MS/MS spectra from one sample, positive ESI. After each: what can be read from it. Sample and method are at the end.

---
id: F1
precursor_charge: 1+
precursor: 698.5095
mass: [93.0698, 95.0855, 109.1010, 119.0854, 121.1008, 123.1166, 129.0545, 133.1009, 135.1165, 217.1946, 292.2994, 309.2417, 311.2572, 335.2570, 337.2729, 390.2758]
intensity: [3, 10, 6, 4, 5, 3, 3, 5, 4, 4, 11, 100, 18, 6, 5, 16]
ion: [null, "C7H11+", "C8H13+", null, "C9H13+", null, null, "C10H13+", "C10H15+", "C16H25+", "C20H38N+", "C19H33O3+", "C19H35O3+", "C21H35O3+", "C21H37O3+", "C20H41NO4P+"]
Assignment: Composition C39H73NO7P+; not identified further. Confidence 1.00. RT 54.7 min.

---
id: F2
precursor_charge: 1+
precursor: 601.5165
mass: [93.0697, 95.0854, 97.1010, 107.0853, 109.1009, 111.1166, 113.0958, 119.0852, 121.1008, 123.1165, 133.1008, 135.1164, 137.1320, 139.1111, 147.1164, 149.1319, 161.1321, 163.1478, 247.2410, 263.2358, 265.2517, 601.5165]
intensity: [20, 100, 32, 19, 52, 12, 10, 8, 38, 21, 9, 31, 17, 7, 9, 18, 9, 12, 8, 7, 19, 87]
ion: ["C7H9+", "C7H11+", "C7H13+", "C8H11+", "C8H13+", "C8H15+", "C7H13O+", "C9H11+", "C9H13+", "C9H15+", "C10H13+", "C10H15+", "C10H17+", "C9H15O+", "C11H15+", "C11H17+", "C12H17+", "C12H19+", "C18H31+", "C18H31O+", "C18H33O+", "C39H69O4+ precursor"]
Assignment: Ion C39H69O4+, likely [M+H-H2O]+ of C39H70O5; structure open. Likely class: Glycerolipids. Confidence 0.92. RT 55.1 min.

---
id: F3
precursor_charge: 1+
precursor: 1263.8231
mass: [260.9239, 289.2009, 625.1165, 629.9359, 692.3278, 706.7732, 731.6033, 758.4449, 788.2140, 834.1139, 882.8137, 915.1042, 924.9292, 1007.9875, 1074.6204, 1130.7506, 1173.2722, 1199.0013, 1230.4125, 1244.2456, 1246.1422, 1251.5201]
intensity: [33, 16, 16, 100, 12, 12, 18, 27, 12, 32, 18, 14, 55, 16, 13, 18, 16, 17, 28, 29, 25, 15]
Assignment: Unassigned. RT 55.6 min.

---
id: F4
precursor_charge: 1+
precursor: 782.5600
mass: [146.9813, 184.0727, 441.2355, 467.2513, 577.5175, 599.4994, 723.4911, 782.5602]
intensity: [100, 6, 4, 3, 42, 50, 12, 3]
ion: ["C2H5NaO4P+", null, null, null, null, null, "C39H73NaO8P+ (loss of C3H9N)", "C42H82NNaO8P+ precursor"]
Assignment: [M+Na]+ of PC 34:1, C42H82NO8P. Confidence 0.97. RT 55.9 min.

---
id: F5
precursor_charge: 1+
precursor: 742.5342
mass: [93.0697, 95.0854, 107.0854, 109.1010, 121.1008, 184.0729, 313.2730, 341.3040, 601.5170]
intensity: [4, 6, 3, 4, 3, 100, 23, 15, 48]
ion: ["C7H9+", "C7H11+", null, "C8H13+", null, "C5H15NO4P+", "C19H37O3+", "C21H41O3+", "C39H69O4+"]
Assignment: Composition C41H77NO8P+; not identified further. Confidence 1.00. RT 56.7 min.

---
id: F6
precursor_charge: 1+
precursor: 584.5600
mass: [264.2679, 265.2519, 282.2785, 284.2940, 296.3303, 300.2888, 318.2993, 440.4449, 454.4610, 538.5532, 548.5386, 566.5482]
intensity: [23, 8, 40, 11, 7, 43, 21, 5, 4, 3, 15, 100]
ion: ["C18H34N+", "C18H33O+", "C18H36NO+", "C18H38NO+", null, "C18H38NO2+", "C18H40NO3+", null, null, null, "C36H70NO2+ (loss of 2 H2O)", "C36H72NO3+ (loss of H2O)"]
Assignment: C36H73NO4, seen as [M+H]+: Cer 36:0;O3. Only the total of carbons and double bonds is known. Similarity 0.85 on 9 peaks. RT 58.0 min.

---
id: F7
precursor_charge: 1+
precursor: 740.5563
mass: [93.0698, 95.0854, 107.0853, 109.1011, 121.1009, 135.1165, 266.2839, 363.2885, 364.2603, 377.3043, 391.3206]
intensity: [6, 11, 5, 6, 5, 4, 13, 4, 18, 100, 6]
ion: ["C7H9+", "C7H11+", "C8H11+", "C8H13+", "C9H13+", "C10H15+", "C18H36N+", "C23H39O3+", null, "C24H41O3+", "C25H43O3+"]
Assignment: Composition C42H79NO7P+; not identified further. Likely class: Glycerophospholipids. Confidence 0.99. RT 58.7 min.

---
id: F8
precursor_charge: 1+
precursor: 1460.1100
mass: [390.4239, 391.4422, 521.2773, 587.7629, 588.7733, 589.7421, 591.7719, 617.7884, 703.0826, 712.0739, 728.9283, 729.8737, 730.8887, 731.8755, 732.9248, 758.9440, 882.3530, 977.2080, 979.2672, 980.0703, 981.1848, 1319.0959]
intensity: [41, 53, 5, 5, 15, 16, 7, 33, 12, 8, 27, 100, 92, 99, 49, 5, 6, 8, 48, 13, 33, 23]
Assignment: No annotation. RT 58.7 min.

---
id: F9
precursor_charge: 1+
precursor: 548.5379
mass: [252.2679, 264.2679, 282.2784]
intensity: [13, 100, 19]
ion: ["C17H34N+", "C18H34N+", "C18H36NO+"]
Assignment: [M+H-H2O]+ of Cer 18:1;O2/18:0, C36H71NO3 (rule-based lipid annotation). RT 59.6 min.

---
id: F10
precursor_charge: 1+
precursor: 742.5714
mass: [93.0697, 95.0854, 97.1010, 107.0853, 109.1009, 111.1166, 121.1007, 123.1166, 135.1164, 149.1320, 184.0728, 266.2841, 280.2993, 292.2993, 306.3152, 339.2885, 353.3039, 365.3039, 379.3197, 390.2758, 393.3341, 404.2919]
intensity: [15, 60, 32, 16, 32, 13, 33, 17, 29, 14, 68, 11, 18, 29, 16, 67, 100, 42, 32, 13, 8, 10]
ion: ["C7H9+", "C7H11+", "C7H13+", "C8H11+", "C8H13+", "C8H15+", "C9H13+", "C9H15+", "C10H15+", "C11H17+", "C5H15NO4P+", "C18H36N+", "C19H38N+", "C20H38N+", "C21H40N+", "C21H39O3+", "C22H41O3+", "C23H41O3+", "C24H43O3+", null, "C25H45O3+", null]
Assignment: Level 3: PC O-34:3 | C42H80NO7P | [M+H]+. RT 60.3 min.

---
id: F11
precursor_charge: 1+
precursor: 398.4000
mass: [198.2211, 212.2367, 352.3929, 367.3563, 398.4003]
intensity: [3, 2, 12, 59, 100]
ion: ["C13H28N+", null, "C24H50N+ (loss of CH2O2)", "C24H47O2+ (loss of CH5N)", "C25H52NO2+ precursor"]
Assignment: Ion C25H52NO2+, likely [M+H]+ of C25H51NO2; structure open. Confidence 0.95. RT 60.4 min.
Possible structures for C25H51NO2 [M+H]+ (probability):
- CCCCCCCCCCCCCCCCCCCCCC(=O)N(C)CCO (in silico), p=10%
- not listed, p=90%

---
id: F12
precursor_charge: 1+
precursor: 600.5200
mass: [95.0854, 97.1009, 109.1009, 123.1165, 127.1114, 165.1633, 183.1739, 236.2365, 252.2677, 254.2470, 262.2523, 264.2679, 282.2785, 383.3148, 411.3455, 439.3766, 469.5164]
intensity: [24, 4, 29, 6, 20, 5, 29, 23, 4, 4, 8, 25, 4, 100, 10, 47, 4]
ion: ["C7H11+", null, "C8H13+", "C9H15+", "C8H15O+", "C12H21+", "C12H23O+", "C16H30N+", null, null, "C18H32N+", "C18H34N+", "C18H36NO+", "C23H43O4+", "C25H47O4+", "C27H51O4+", null]
Assignment: Composition C35H70NO6+; not identified further. Confidence 1.00. RT 60.6 min.

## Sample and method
Species: Homo sapiens
Mass spectrometer: LTQ Orbitrap Velos
Material: primary human airway epithelial cells
Treatment: icMERS-CoV infection
Time: 36 h
Method: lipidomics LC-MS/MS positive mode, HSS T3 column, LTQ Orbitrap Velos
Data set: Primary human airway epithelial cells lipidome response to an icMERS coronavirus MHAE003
